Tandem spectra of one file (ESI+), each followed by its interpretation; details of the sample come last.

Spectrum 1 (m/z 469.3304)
vs, >50%	201.163 [C15H21+]; 469.331 [C30H45O4+ precursor]; 205.158 [C14H21O+]
s, 20-50%	187.148 [C14H19+]; 83.050; 147.117 [C11H15+]; 423.325; 405.315 [C29H41O+ (CH2O2 + H2O lost)]; 411.289; 451.320 [C30H43O3+ (H2O lost)]; 203.143 [C14H19O+]; 149.132 [C11H17+]; 159.117 [C12H15+]; 219.174 [C15H23O+]; 161.132 [C12H17+]; 199.148 [C15H19+]; 177.164 [C13H21+]; 175.148 [C13H19+]
Best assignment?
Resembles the [M+H]+ spectrum of a known compound (C=C(C)C1CCC2(C(=O)O)CCC3(C)C(CCC4C5(C)CCC(=O)C(C)(C)C5C(O)CC43C)C12, m/z 471.3469); the precursor differs by -H2. Ion C30H45O4+, neutral C30H44O4. Treat the relationship as a lead only. Retention time: 5.4 min.

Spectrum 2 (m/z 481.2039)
vs, >50%	273.146 [C15H22NaO3+]; 481.204 [C22H34NaO10+ precursor]
s, 20-50%	367.136 [C16H24NaO8+]; 231.047 [C7H12NaO7+]; 159.078 [C9H12NaO+]
m, 5-20%	179.068 [C8H12NaO3+]; 137.057 [C6H10NaO2+]
Which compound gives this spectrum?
Ion C22H34NaO10+, likely [M+Na]+ of C22H34O10; structure open. Retention time: 5.4 min.

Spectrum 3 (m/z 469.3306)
vs, >50%	201.163 [C15H21+]; 469.331 [C30H45O4+ precursor]; 205.158 [C14H21O+]; 405.315 [C29H41O+ (CH2O2 + H2O lost)]; 423.324; 187.148 [C14H19+]
s, 20-50%	83.050; 451.319 [C30H43O3+ (H2O lost)]; 147.117 [C11H15+]; 411.289; 95.086 [C7H11+]; 199.148 [C15H19+]; 203.143 [C14H19O+]; 161.132 [C12H17+]; 173.132 [C13H17+]; 149.132 [C11H17+]; 159.117 [C12H15+]; 175.148 [C13H19+]
Identity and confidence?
Level 3: related to the [M+H]+ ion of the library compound, C=C(C)C1CCC2(C(=O)O)CCC3(C)C(CCC4C5(C)CCC(=O)C(C)(C)C5C(O)CC43C)C12, with -H2 (-2.0157 Da). So [M+H]+ of C30H44O4. The formula is firmer than the structure. Retention time: 5.5 min.

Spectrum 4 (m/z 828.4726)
vs, >50%	205.158 [C14H21O+]; 201.163 [C15H21+]; 407.330 [C29H43O+]; 425.340 [C29H45O2+]; 97.029 [C5H5O2+]
s, 20-50%	453.336 [C30H45O3+]; 189.163 [C14H21+]; 207.174 [C14H23O+]; 187.148 [C14H19+]; 145.049 [C6H9O4+]; 340.123 [C12H22NO10+]
m, 5-20%	85.029 [C4H5O2+]; 161.044 [C6H9O5+]; 435.324 [C30H43O2+]; 219.174 [C15H23O+]; 177.055 [C10H9O3+]; 471.345 [C30H47O4+]; 115.039 [C5H7O3+]
Best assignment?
The ion is C42H70NO15+. Retention time: 5.5 min.

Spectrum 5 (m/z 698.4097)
vs, >50%	455.315 [C29H43O4+]; 437.304
s, 20-50%	391.299; 419.294; 473.326 [C29H45O5+]; 409.311 [C28H41O2+]; 259.169 [C17H23O2+]; 187.148 [C14H19+]; 201.164 [C15H21+]; 483.310; 501.320 [C30H45O6+]
m, 5-20%	249.148 [C15H21O3+]; 175.148 [C13H19+]; 245.153 [C16H21O2+]; 465.301; 393.316 [C28H41O+]; 199.148 [C15H19+]; 213.164 [C16H21+]
What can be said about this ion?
Ion C36H60NO12+, likely [M+NH4]+ of C36H56O12; structure open. Retention time: 5.5 min.
Chance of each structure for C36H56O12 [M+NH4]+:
  Suavissimoside R1, CC1CCC2(C(=O)OC3OC(CO)C(O)C(O)C3O)CCC3(C)C(=CCC4C5(C)CC(O)C(O)C(C)(C(=O)O)C5CCC43C)C2C1(C)O, p=0.09
  CC1(C)CCC2(C(=O)OC3OC(CO)C(O)C(O)C3O)CCC3(C)C(=CCC4C5(C)CC(O)C(O)C(C)(OC=O)C5CCC43C)C2C1O, p=0.04
  not listed, p=0.87

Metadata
Source: Thymus praecox
Instrument: Orbitrap Fusion
Study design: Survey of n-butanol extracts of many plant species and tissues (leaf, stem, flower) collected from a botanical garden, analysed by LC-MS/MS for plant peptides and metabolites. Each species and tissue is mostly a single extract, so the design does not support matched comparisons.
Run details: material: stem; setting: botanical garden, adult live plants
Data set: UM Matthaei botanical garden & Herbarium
